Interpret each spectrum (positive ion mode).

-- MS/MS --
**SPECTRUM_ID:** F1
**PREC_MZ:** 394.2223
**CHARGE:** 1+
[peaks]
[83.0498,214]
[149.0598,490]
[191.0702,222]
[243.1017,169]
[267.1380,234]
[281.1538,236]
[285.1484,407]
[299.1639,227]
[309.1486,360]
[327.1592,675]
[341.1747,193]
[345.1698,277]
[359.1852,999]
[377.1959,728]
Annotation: Ion C21H32NO6+, likely [M+NH4]+ of C21H28O6; structure open. Confidence 0.98. tR 543 s.
Peak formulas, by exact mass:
  m/z 377.1959 C21H29O6+ (NH3 lost)
  m/z 359.1852 C21H27O5+ (H2O + NH3 lost)
  m/z 345.1698 C20H25O5+ (CH7NO lost)
  m/z 341.1747 C21H25O4+ (2 H2O + NH3 lost)
  m/z 327.1592 C20H23O4+ (CH9NO2 lost)
  m/z 309.1486 C20H21O3+ (CH11NO3 lost)
  m/z 299.1639 C19H23O3+ (C2H9NO3 lost)
  m/z 285.1484 C18H21O3+
  m/z 281.1538 C19H21O2+
  m/z 267.1380 C18H19O2+
  m/z 191.0702 C11H11O3+
  m/z 149.0598 C9H9O2+
  m/z 83.0498 C5H7O+

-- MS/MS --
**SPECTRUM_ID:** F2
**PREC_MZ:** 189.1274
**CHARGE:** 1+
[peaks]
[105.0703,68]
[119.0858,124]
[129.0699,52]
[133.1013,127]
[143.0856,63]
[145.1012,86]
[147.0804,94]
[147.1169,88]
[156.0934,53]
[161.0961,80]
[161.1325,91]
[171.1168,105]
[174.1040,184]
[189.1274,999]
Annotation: The ion is C13H17O+. Confidence 1.00. tR 543 s.
Peak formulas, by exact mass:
  m/z 189.1274 C13H17O+ (precursor)
  m/z 174.1040 C12H14O+•
  m/z 171.1168 C13H15+ (H2O lost)
  m/z 161.1325 C12H17+ (CO lost)
  m/z 161.0961 C11H13O+ (C2H4 lost)
  m/z 156.0934 C12H12+•
  m/z 147.1169 C11H15+ (C2H2O lost)
  m/z 147.0804 C10H11O+ (C3H6 lost)
  m/z 145.1012 C11H13+ (C2H4O lost)
  m/z 143.0856 C11H11+ (C2H6O lost)
  m/z 133.1013 C10H13+ (C3H4O lost)
  m/z 129.0699 C10H9+ (C3H8O lost)
  m/z 119.0858 C9H11+ (C4H6O lost)
  m/z 105.0703 C8H9+ (C5H8O lost)

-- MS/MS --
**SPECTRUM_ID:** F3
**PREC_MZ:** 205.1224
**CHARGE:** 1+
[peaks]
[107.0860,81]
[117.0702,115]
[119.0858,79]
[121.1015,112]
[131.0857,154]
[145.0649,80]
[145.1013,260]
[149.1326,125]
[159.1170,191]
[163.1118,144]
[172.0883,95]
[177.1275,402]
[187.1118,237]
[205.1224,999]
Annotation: The ion is C13H17O2+. Confidence 1.00. tR 544 s.
Peak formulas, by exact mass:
  m/z 205.1224 C13H17O2+ (precursor)
  m/z 187.1118 C13H15O+ (H2O lost)
  m/z 177.1275 C12H17O+ (CO lost)
  m/z 172.0883 C12H12O+•
  m/z 163.1118 C11H15O+ (C2H2O lost)
  m/z 159.1170 C12H15+ (CH2O2 lost)
  m/z 149.1326 C11H17+ (C2O2 lost)
  m/z 145.1013 C11H13+ (C2H4O2 lost)
  m/z 145.0649 C10H9O+ (C3H8O lost)
  m/z 131.0857 C10H11+ (C3H6O2 lost)
  m/z 121.1015 C9H13+ (C4H4O2 lost)
  m/z 119.0858 C9H11+ (C4H6O2 lost)
  m/z 117.0702 C9H9+ (C4H8O2 lost)
  m/z 107.0860 C8H11+ (C5H6O2 lost)

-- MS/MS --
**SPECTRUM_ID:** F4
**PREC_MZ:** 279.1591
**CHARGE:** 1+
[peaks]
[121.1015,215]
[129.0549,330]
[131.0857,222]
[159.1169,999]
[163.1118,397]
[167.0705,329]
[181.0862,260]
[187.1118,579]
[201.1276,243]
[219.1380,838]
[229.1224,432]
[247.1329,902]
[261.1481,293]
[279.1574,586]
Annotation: Unassigned. tR 544 s.

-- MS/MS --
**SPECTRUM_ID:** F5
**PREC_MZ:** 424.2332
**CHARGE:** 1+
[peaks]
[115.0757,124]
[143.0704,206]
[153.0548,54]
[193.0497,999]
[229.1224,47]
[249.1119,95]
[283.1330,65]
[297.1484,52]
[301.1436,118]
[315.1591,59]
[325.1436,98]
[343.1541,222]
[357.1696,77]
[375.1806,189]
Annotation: Ion C22H34NO7+, likely [M+NH4]+ of C22H30O7; structure open. Confidence 0.93. tR 545 s.
Peak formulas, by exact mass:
  m/z 375.1806 C21H27O6+ (CH7NO lost)
  m/z 357.1696 C21H25O5+ (CH9NO2 lost)
  m/z 343.1541 C20H23O5+ (C2H11NO2 lost)
  m/z 325.1436 C20H21O4+ (C2H13NO3 lost)
  m/z 315.1591 C19H23O4+
  m/z 297.1484 C19H21O3+
  m/z 249.1119 C14H17O4+
  m/z 229.1224 C15H17O2+
  m/z 193.0497 C10H9O4+
  m/z 153.0548 C8H9O3+
  m/z 143.0704 C7H11O3+
  m/z 115.0757 C6H11O2+

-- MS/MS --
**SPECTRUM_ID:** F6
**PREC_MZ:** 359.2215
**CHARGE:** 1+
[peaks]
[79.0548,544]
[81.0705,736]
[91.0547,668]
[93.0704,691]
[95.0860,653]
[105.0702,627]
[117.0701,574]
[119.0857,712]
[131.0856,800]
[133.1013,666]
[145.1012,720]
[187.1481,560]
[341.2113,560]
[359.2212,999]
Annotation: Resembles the [M+H-H2O]+ spectrum of FA 20:5;O (m/z 301.2162); the precursor differs by +C2H2O2. Ion formula C22H31O4+. Treat the relationship as a lead only. tR 549 s.
Peak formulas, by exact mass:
  m/z 359.2212 C22H31O4+ (precursor)
  m/z 341.2113 C22H29O3+ (H2O lost)
  m/z 187.1481 C14H19+
  m/z 145.1012 C11H13+
  m/z 133.1013 C10H13+
  m/z 131.0856 C10H11+
  m/z 119.0857 C9H11+
  m/z 117.0701 C9H9+
  m/z 105.0702 C8H9+
  m/z 95.0860 C7H11+
  m/z 93.0704 C7H9+
  m/z 91.0547 C7H7+
  m/z 81.0705 C6H9+
  m/z 79.0548 C6H7+

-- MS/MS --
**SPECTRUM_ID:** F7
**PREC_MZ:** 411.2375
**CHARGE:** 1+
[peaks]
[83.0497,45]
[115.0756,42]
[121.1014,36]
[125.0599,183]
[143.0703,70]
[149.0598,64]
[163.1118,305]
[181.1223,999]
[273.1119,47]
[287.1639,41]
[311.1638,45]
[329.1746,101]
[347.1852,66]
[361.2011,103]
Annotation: Ion C22H35O7+, likely [M+H]+ of C22H34O7; structure open. Confidence 0.91. tR 549 s.
Peak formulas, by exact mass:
  m/z 361.2011 C21H29O5+ (CH6O2 lost)
  m/z 347.1852 C20H27O5+ (C2H8O2 lost)
  m/z 329.1746 C20H25O4+ (C2H10O3 lost)
  m/z 311.1638 C20H23O3+
  m/z 181.1223 C11H17O2+
  m/z 163.1118 C11H15O+
  m/z 149.0598 C9H9O2+
  m/z 143.0703 C7H11O3+
  m/z 125.0599 C7H9O2+
  m/z 115.0756 C6H11O2+
  m/z 83.0497 C5H7O+

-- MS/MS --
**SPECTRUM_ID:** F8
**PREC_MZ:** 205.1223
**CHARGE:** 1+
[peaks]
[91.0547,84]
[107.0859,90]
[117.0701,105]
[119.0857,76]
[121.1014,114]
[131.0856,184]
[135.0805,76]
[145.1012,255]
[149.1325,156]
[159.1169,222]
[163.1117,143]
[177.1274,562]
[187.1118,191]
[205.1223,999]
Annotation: The ion is C13H17O2+. Confidence 1.00. tR 550 s.
Peak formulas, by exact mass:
  m/z 205.1223 C13H17O2+ (precursor)
  m/z 187.1118 C13H15O+ (H2O lost)
  m/z 177.1274 C12H17O+ (CO lost)
  m/z 163.1117 C11H15O+ (C2H2O lost)
  m/z 159.1169 C12H15+ (CH2O2 lost)
  m/z 149.1325 C11H17+ (C2O2 lost)
  m/z 145.1012 C11H13+ (C2H4O2 lost)
  m/z 135.0805 C9H11O+ (C4H6O lost)
  m/z 131.0856 C10H11+ (C3H6O2 lost)
  m/z 121.1014 C9H13+ (C4H4O2 lost)
  m/z 119.0857 C9H11+ (C4H6O2 lost)
  m/z 117.0701 C9H9+ (C4H8O2 lost)
  m/z 107.0859 C8H11+ (C5H6O2 lost)
  m/z 91.0547 C7H7+

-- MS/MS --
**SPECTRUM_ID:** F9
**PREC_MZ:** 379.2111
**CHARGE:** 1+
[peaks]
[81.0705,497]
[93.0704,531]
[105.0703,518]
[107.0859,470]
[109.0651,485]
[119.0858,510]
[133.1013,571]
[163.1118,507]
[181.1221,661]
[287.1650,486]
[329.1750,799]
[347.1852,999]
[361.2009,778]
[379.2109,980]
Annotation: The ion is C21H31O6+. Confidence 0.99. tR 550 s.
Peak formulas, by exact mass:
  m/z 379.2109 C21H31O6+ (precursor)
  m/z 361.2009 C21H29O5+ (H2O lost)
  m/z 347.1852 C20H27O5+ (CH4O lost)
  m/z 329.1750 C20H25O4+ (CH6O2 lost)
  m/z 287.1650 C18H23O3+ (C3H8O3 lost)
  m/z 181.1221 C11H17O2+
  m/z 163.1118 C11H15O+
  m/z 133.1013 C10H13+
  m/z 119.0858 C9H11+
  m/z 109.0651 C7H9O+
  m/z 107.0859 C8H11+
  m/z 105.0703 C8H9+
  m/z 93.0704 C7H9+
  m/z 81.0705 C6H9+

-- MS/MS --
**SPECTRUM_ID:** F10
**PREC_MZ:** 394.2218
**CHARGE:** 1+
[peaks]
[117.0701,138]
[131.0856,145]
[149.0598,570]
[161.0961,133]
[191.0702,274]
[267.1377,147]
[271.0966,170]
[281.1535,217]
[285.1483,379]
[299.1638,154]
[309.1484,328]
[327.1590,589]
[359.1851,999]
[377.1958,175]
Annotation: Ion C21H32NO6+, likely [M+NH4]+ of C21H28O6; structure open. Confidence 0.99. tR 553 s.
Peak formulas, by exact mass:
  m/z 377.1958 C21H29O6+ (NH3 lost)
  m/z 359.1851 C21H27O5+ (H2O + NH3 lost)
  m/z 327.1590 C20H23O4+ (CH9NO2 lost)
  m/z 309.1484 C20H21O3+ (CH11NO3 lost)
  m/z 299.1638 C19H23O3+ (C2H9NO3 lost)
  m/z 285.1483 C18H21O3+
  m/z 281.1535 C19H21O2+
  m/z 267.1377 C18H19O2+
  m/z 191.0702 C11H11O3+
  m/z 161.0961 C11H13O+
  m/z 149.0598 C9H9O2+
  m/z 131.0856 C10H11+
  m/z 117.0701 C9H9+

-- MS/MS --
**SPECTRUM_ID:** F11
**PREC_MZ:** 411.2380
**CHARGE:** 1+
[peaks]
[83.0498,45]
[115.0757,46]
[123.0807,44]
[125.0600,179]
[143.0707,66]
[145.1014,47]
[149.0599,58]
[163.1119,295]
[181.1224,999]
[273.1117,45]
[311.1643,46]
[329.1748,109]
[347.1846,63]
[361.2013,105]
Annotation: Ion C22H35O7+, likely [M+H]+ of C22H34O7; structure open. Confidence 0.90. tR 555 s.
Peak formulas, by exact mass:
  m/z 361.2013 C21H29O5+ (CH6O2 lost)
  m/z 329.1748 C20H25O4+ (C2H10O3 lost)
  m/z 311.1643 C20H23O3+
  m/z 181.1224 C11H17O2+
  m/z 163.1119 C11H15O+
  m/z 149.0599 C9H9O2+
  m/z 145.1014 C11H13+
  m/z 143.0707 C7H11O3+
  m/z 125.0600 C7H9O2+
  m/z 123.0807 C8H11O+
  m/z 115.0757 C6H11O2+
  m/z 83.0498 C5H7O+

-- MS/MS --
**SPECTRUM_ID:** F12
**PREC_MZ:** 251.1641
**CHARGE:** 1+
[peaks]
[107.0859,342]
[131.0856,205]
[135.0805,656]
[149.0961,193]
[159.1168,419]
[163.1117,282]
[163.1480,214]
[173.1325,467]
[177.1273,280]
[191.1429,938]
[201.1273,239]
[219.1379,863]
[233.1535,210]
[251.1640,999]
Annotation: Ion C15H23O3+, likely [M+H]+ of C15H22O3; structure open. Confidence 0.97. tR 556 s.
Peak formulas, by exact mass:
  m/z 251.1640 C15H23O3+ (precursor)
  m/z 233.1535 C15H21O2+ (H2O lost)
  m/z 219.1379 C14H19O2+ (CH4O lost)
  m/z 201.1273 C14H17O+ (CH6O2 lost)
  m/z 191.1429 C13H19O+ (C2H4O2 lost)
  m/z 177.1273 C12H17O+ (C3H6O2 lost)
  m/z 173.1325 C13H17+ (C2H6O3 lost)
  m/z 163.1480 C12H19+ (C3H4O3 lost)
  m/z 163.1117 C11H15O+ (C4H8O2 lost)
  m/z 159.1168 C12H15+ (C3H8O3 lost)
  m/z 149.0961 C10H13O+
  m/z 135.0805 C9H11O+
  m/z 131.0856 C10H11+
  m/z 107.0859 C8H11+

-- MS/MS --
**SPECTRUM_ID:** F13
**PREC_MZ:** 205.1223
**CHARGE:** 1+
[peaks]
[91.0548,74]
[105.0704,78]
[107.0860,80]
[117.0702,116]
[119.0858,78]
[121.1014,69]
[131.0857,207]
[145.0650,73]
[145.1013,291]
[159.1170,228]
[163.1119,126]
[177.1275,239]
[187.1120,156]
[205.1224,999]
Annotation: The ion is C13H17O2+. Confidence 1.00. tR 556 s.
Peak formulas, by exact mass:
  m/z 205.1224 C13H17O2+ (precursor)
  m/z 187.1120 C13H15O+ (H2O lost)
  m/z 177.1275 C12H17O+ (CO lost)
  m/z 163.1119 C11H15O+ (C2H2O lost)
  m/z 159.1170 C12H15+ (CH2O2 lost)
  m/z 145.1013 C11H13+ (C2H4O2 lost)
  m/z 145.0650 C10H9O+ (C3H8O lost)
  m/z 131.0857 C10H11+ (C3H6O2 lost)
  m/z 121.1014 C9H13+ (C4H4O2 lost)
  m/z 119.0858 C9H11+ (C4H6O2 lost)
  m/z 117.0702 C9H9+ (C4H8O2 lost)
  m/z 107.0860 C8H11+ (C5H6O2 lost)
  m/z 105.0704 C8H9+
  m/z 91.0548 C7H7+

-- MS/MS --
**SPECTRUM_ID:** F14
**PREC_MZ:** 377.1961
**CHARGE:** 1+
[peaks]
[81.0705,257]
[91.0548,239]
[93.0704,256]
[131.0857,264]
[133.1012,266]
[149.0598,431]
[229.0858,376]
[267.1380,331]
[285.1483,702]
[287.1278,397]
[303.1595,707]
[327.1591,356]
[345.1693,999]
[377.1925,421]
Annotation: The ion is C21H29O6+. Confidence 1.00. tR 558 s.
Peak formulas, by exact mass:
  m/z 377.1925 C21H29O6+ (precursor)
  m/z 345.1693 C20H25O5+ (CH4O lost)
  m/z 327.1591 C20H23O4+ (CH6O2 lost)
  m/z 303.1595 C18H23O4+ (C3H6O2 lost)
  m/z 287.1278 C17H19O4+ (C4H10O2 lost)
  m/z 285.1483 C18H21O3+ (C3H8O3 lost)
  m/z 267.1380 C18H19O2+
  m/z 229.0858 C14H13O3+
  m/z 149.0598 C9H9O2+
  m/z 133.1012 C10H13+
  m/z 131.0857 C10H11+
  m/z 93.0704 C7H9+
  m/z 91.0548 C7H7+
  m/z 81.0705 C6H9+

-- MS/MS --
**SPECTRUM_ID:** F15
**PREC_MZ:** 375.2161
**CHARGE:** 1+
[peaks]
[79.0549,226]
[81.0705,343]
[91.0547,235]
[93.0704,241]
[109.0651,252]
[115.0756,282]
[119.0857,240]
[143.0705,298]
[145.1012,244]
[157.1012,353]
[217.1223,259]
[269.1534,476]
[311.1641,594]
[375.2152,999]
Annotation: The ion is C22H31O5+. Confidence 1.00. tR 559 s.
Peak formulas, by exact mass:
  m/z 375.2152 C22H31O5+ (precursor)
  m/z 311.1641 C20H23O3+ (C2H8O2 lost)
  m/z 269.1534 C18H21O2+
  m/z 217.1223 C14H17O2+
  m/z 157.1012 C12H13+
  m/z 145.1012 C11H13+
  m/z 143.0705 C7H11O3+
  m/z 119.0857 C9H11+
  m/z 115.0756 C6H11O2+
  m/z 109.0651 C7H9O+
  m/z 93.0704 C7H9+
  m/z 91.0547 C7H7+
  m/z 81.0705 C6H9+
  m/z 79.0549 C6H7+

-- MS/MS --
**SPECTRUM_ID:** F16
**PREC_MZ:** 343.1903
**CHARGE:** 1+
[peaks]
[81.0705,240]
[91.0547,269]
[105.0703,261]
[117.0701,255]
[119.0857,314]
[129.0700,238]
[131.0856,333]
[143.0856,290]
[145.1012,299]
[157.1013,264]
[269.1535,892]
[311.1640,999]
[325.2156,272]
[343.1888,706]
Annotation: Unknown. tR 559 s.

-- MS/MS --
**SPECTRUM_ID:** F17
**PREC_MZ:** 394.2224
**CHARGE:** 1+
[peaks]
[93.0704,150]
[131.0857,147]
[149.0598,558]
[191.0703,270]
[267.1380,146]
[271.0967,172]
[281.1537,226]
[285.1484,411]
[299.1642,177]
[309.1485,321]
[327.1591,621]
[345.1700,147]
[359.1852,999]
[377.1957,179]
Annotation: Ion C21H32NO6+, likely [M+NH4]+ of C21H28O6; structure open. Confidence 0.99. tR 559 s.
Peak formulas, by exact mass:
  m/z 377.1957 C21H29O6+ (NH3 lost)
  m/z 359.1852 C21H27O5+ (H2O + NH3 lost)
  m/z 345.1700 C20H25O5+ (CH7NO lost)
  m/z 327.1591 C20H23O4+ (CH9NO2 lost)
  m/z 309.1485 C20H21O3+ (CH11NO3 lost)
  m/z 299.1642 C19H23O3+ (C2H9NO3 lost)
  m/z 285.1484 C18H21O3+
  m/z 281.1537 C19H21O2+
  m/z 267.1380 C18H19O2+
  m/z 191.0703 C11H11O3+
  m/z 149.0598 C9H9O2+
  m/z 131.0857 C10H11+
  m/z 93.0704 C7H9+

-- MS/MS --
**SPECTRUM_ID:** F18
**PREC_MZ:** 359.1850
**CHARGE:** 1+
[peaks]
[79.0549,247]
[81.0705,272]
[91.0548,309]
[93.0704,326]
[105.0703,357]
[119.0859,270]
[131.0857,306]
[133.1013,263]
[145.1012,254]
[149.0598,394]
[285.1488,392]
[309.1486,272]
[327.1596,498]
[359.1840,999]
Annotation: The ion is C21H27O5+. Confidence 1.00. tR 560 s.
Peak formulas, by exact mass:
  m/z 359.1840 C21H27O5+ (precursor)
  m/z 327.1596 C20H23O4+ (CH4O lost)
  m/z 309.1486 C20H21O3+ (CH6O2 lost)
  m/z 285.1488 C18H21O3+ (C3H6O2 lost)
  m/z 149.0598 C9H9O2+
  m/z 145.1012 C11H13+
  m/z 133.1013 C10H13+
  m/z 131.0857 C10H11+
  m/z 119.0859 C9H11+
  m/z 105.0703 C8H9+
  m/z 93.0704 C7H9+
  m/z 91.0548 C7H7+
  m/z 81.0705 C6H9+
  m/z 79.0549 C6H7+

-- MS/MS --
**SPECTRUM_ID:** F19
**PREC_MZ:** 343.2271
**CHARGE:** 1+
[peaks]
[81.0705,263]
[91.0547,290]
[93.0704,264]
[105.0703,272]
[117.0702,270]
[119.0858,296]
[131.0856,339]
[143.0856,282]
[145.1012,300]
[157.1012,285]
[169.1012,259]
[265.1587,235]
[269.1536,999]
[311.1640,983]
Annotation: The ion is C22H31O3+. Confidence 1.00. tR 561 s.
Peak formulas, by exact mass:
  m/z 269.1536 C18H21O2+ (C4H10O lost)
  m/z 265.1587 C19H21O+ (C3H10O2 lost)
  m/z 169.1012 C13H13+
  m/z 157.1012 C12H13+
  m/z 145.1012 C11H13+
  m/z 143.0856 C11H11+
  m/z 131.0856 C10H11+
  m/z 119.0858 C9H11+
  m/z 117.0702 C9H9+
  m/z 105.0703 C8H9+
  m/z 93.0704 C7H9+
  m/z 91.0547 C7H7+
  m/z 81.0705 C6H9+

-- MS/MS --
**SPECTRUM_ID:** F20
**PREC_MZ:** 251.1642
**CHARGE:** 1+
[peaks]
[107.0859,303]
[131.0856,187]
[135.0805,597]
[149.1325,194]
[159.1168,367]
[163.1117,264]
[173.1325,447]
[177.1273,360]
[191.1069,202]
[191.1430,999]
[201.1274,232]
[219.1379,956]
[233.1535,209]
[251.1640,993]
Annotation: Ion C15H23O3+, likely [M+H]+ of C15H22O3; structure open. Confidence 0.97. tR 562 s.
Peak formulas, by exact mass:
  m/z 251.1640 C15H23O3+ (precursor)
  m/z 233.1535 C15H21O2+ (H2O lost)
  m/z 219.1379 C14H19O2+ (CH4O lost)
  m/z 201.1274 C14H17O+ (CH6O2 lost)
  m/z 191.1430 C13H19O+ (C2H4O2 lost)
  m/z 191.1069 C12H15O2+ (C3H8O lost)
  m/z 177.1273 C12H17O+ (C3H6O2 lost)
  m/z 173.1325 C13H17+ (C2H6O3 lost)
  m/z 163.1117 C11H15O+ (C4H8O2 lost)
  m/z 159.1168 C12H15+ (C3H8O3 lost)
  m/z 149.1325 C11H17+
  m/z 135.0805 C9H11O+
  m/z 131.0856 C10H11+
  m/z 107.0859 C8H11+

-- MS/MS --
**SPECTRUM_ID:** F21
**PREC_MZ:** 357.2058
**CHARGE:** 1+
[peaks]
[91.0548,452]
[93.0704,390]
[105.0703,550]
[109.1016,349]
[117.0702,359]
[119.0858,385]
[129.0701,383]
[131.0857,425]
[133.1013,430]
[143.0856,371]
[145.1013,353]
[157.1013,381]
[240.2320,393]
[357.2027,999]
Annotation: Unassigned. tR 563 s.

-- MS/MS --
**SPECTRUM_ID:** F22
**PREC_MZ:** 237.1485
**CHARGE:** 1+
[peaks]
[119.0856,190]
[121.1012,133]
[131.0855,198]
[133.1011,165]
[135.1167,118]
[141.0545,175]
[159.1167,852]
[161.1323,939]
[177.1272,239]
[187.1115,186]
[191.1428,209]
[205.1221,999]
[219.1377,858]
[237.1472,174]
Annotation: Ion C14H21O3+, likely [M+H]+ of C14H20O3; structure open. Confidence 0.90. tR 563 s.
Peak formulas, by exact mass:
  m/z 237.1472 C14H21O3+ (precursor)
  m/z 219.1377 C14H19O2+ (H2O lost)
  m/z 205.1221 C13H17O2+ (CH4O lost)
  m/z 191.1428 C13H19O+ (CH2O2 lost)
  m/z 187.1115 C13H15O+ (CH6O2 lost)
  m/z 177.1272 C12H17O+ (C2H4O2 lost)
  m/z 161.1323 C12H17+ (C2H4O3 lost)
  m/z 159.1167 C12H15+ (C2H6O3 lost)
  m/z 141.0545 C7H9O3+ (C7H12 lost)
  m/z 135.1167 C10H15+
  m/z 133.1011 C10H13+
  m/z 131.0855 C10H11+
  m/z 121.1012 C9H13+
  m/z 119.0856 C9H11+

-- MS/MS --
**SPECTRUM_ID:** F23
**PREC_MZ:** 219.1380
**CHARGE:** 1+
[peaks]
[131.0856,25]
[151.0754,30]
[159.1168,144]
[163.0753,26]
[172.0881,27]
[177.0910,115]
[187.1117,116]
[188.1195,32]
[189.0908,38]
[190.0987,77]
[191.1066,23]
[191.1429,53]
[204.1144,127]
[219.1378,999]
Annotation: The ion is C14H19O2+. Confidence 1.00. tR 563 s.
Peak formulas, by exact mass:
  m/z 219.1378 C14H19O2+ (precursor)
  m/z 204.1144 C13H16O2+•
  m/z 191.1429 C13H19O+ (CO lost)
  m/z 191.1066 C12H15O2+ (C2H4 lost)
  m/z 190.0987 C12H14O2+•
  m/z 189.0908 C12H13O2+ (C2H6 lost)
  m/z 188.1195 C13H16O+•
  m/z 187.1117 C13H15O+ (CH4O lost)
  m/z 177.0910 C11H13O2+ (C3H6 lost)
  m/z 172.0881 C12H12O+•
  m/z 163.0753 C10H11O2+ (C4H8 lost)
  m/z 159.1168 C12H15+ (C2H4O2 lost)
  m/z 151.0754 C9H11O2+ (C5H8 lost)
  m/z 131.0856 C10H11+ (C4H8O2 lost)

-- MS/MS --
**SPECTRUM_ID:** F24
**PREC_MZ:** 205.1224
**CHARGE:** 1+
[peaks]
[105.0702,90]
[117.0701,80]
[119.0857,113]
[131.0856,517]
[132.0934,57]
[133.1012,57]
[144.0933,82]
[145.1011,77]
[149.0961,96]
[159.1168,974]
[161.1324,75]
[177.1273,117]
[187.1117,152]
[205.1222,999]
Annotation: The ion is C13H17O2+. Confidence 1.00. tR 564 s.
Peak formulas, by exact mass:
  m/z 205.1222 C13H17O2+ (precursor)
  m/z 187.1117 C13H15O+ (H2O lost)
  m/z 177.1273 C12H17O+ (CO lost)
  m/z 161.1324 C12H17+ (CO2 lost)
  m/z 159.1168 C12H15+ (CH2O2 lost)
  m/z 149.0961 C10H13O+ (C3H4O lost)
  m/z 145.1011 C11H13+ (C2H4O2 lost)
  m/z 133.1012 C10H13+ (C3H4O2 lost)
  m/z 131.0856 C10H11+ (C3H6O2 lost)
  m/z 119.0857 C9H11+ (C4H6O2 lost)
  m/z 117.0701 C9H9+ (C4H8O2 lost)
  m/z 105.0702 C8H9+

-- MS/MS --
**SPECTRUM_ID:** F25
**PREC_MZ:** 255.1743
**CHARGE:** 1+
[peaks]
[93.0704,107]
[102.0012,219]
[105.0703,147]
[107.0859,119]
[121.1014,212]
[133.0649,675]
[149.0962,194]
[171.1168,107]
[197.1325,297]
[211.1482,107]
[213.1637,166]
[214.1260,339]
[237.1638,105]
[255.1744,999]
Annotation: The ion is C18H23O+. Confidence 0.94. tR 564 s.
Peak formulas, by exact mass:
  m/z 255.1744 C18H23O+ (precursor)
  m/z 237.1638 C18H21+ (H2O lost)
  m/z 213.1637 C16H21+ (C2H2O lost)
  m/z 211.1482 C16H19+ (C2H4O lost)
  m/z 197.1325 C15H17+ (C3H6O lost)
  m/z 171.1168 C13H15+ (C5H8O lost)
  m/z 149.0962 C10H13O+
  m/z 133.0649 C9H9O+
  m/z 121.1014 C9H13+
  m/z 107.0859 C8H11+
  m/z 105.0703 C8H9+
  m/z 93.0704 C7H9+

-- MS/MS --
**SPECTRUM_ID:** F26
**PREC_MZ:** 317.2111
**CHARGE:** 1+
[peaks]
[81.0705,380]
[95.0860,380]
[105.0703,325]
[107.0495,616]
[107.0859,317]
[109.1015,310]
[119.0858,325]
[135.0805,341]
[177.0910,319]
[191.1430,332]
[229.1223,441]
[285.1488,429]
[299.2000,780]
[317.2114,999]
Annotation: Ion C20H29O3+, likely [M+H]+ of C20H28O3; structure open. Confidence 0.84. tR 565 s.
Peak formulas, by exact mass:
  m/z 317.2114 C20H29O3+ (precursor)
  m/z 299.2000 C20H27O2+ (H2O lost)
  m/z 229.1223 C15H17O2+ (C5H12O lost)
  m/z 191.1430 C13H19O+
  m/z 177.0910 C11H13O2+
  m/z 135.0805 C9H11O+
  m/z 119.0858 C9H11+
  m/z 109.1015 C8H13+
  m/z 107.0859 C8H11+
  m/z 107.0495 C7H7O+
  m/z 105.0703 C8H9+
  m/z 95.0860 C7H11+
  m/z 81.0705 C6H9+
Possible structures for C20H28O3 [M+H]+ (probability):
  15-deoxy-PGJ2, CCCCCC=CC=C1C(=O)C=CC1CC=CCCCC(=O)O (45%)
  hydroxyretinoate, CC(C=CC1=C(C)C(O)CCC1(C)C)=CC=CC(C)=CC(=O)O (11%)
  5,6-epoxyretinoate, CC(C=CC12OC1(C)CCCC2(C)C)=CC=CC(C)=CC(=O)O (4%)
  CC(C=CC=C(C)C1C=C2C(C)(C)CCCC2(C)O1)=CC(=O)O (3%)
  other (37%)

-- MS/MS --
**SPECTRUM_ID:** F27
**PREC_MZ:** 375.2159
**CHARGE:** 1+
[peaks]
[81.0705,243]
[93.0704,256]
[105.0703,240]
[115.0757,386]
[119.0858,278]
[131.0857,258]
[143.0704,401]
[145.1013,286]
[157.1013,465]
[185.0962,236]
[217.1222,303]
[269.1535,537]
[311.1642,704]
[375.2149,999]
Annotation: The ion is C22H31O5+. Confidence 0.99. tR 565 s.
Peak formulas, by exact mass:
  m/z 375.2149 C22H31O5+ (precursor)
  m/z 311.1642 C20H23O3+ (C2H8O2 lost)
  m/z 269.1535 C18H21O2+
  m/z 217.1222 C14H17O2+
  m/z 185.0962 C13H13O+
  m/z 157.1013 C12H13+
  m/z 145.1013 C11H13+
  m/z 143.0704 C7H11O3+
  m/z 131.0857 C10H11+
  m/z 119.0858 C9H11+
  m/z 115.0757 C6H11O2+
  m/z 105.0703 C8H9+
  m/z 93.0704 C7H9+
  m/z 81.0705 C6H9+

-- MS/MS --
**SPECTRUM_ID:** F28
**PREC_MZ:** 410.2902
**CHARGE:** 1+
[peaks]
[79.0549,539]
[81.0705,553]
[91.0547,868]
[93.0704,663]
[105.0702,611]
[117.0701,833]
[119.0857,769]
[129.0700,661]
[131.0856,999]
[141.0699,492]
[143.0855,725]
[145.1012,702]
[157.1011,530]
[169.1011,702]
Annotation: The ion is C23H40NO5+. Confidence 1.00. tR 566 s.
Peak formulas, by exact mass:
  m/z 169.1011 C13H13+
  m/z 157.1011 C12H13+
  m/z 145.1012 C11H13+
  m/z 143.0855 C11H11+
  m/z 141.0699 C11H9+
  m/z 131.0856 C10H11+
  m/z 129.0700 C10H9+
  m/z 119.0857 C9H11+
  m/z 117.0701 C9H9+
  m/z 105.0702 C8H9+
  m/z 93.0704 C7H9+
  m/z 91.0547 C7H7+
  m/z 81.0705 C6H9+
  m/z 79.0549 C6H7+

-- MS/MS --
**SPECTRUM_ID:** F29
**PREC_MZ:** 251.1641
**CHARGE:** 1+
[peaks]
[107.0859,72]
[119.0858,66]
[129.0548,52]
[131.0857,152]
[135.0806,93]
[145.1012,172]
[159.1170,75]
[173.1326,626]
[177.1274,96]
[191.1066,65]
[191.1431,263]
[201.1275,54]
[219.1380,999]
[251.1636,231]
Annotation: Ion C15H23O3+, likely [M+H]+ of C15H22O3; structure open. Confidence 0.97. tR 568 s.
Peak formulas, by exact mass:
  m/z 251.1636 C15H23O3+ (precursor)
  m/z 219.1380 C14H19O2+ (CH4O lost)
  m/z 201.1275 C14H17O+ (CH6O2 lost)
  m/z 191.1431 C13H19O+ (C2H4O2 lost)
  m/z 191.1066 C12H15O2+ (C3H8O lost)
  m/z 177.1274 C12H17O+ (C3H6O2 lost)
  m/z 173.1326 C13H17+ (C2H6O3 lost)
  m/z 159.1170 C12H15+ (C3H8O3 lost)
  m/z 145.1012 C11H13+
  m/z 135.0806 C9H11O+
  m/z 131.0857 C10H11+
  m/z 129.0548 C6H9O3+
  m/z 119.0858 C9H11+
  m/z 107.0859 C8H11+

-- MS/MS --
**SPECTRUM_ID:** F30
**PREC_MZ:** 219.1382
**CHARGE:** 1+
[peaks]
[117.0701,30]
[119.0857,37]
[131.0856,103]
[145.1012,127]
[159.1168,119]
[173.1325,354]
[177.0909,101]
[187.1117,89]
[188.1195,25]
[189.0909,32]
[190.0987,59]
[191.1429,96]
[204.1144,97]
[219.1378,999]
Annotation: The ion is C14H19O2+. Confidence 1.00. tR 569 s.
Peak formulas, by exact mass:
  m/z 219.1378 C14H19O2+ (precursor)
  m/z 204.1144 C13H16O2+•
  m/z 191.1429 C13H19O+ (CO lost)
  m/z 190.0987 C12H14O2+•
  m/z 189.0909 C12H13O2+ (C2H6 lost)
  m/z 187.1117 C13H15O+ (CH4O lost)
  m/z 177.0909 C11H13O2+ (C3H6 lost)
  m/z 173.1325 C13H17+ (CH2O2 lost)
  m/z 159.1168 C12H15+ (C2H4O2 lost)
  m/z 145.1012 C11H13+ (C3H6O2 lost)
  m/z 131.0856 C10H11+ (C4H8O2 lost)
  m/z 119.0857 C9H11+
  m/z 117.0701 C9H9+

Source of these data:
Organism listed for the study: Lingulodinium
Acquired on: Q Exactive
Study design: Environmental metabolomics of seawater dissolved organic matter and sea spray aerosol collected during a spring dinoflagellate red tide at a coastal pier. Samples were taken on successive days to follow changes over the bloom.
Sample metadata: method: positive mode; setting: coastal pier, red tide bloom; material: seawater dissolved organic matter (PPL extracted)
Project: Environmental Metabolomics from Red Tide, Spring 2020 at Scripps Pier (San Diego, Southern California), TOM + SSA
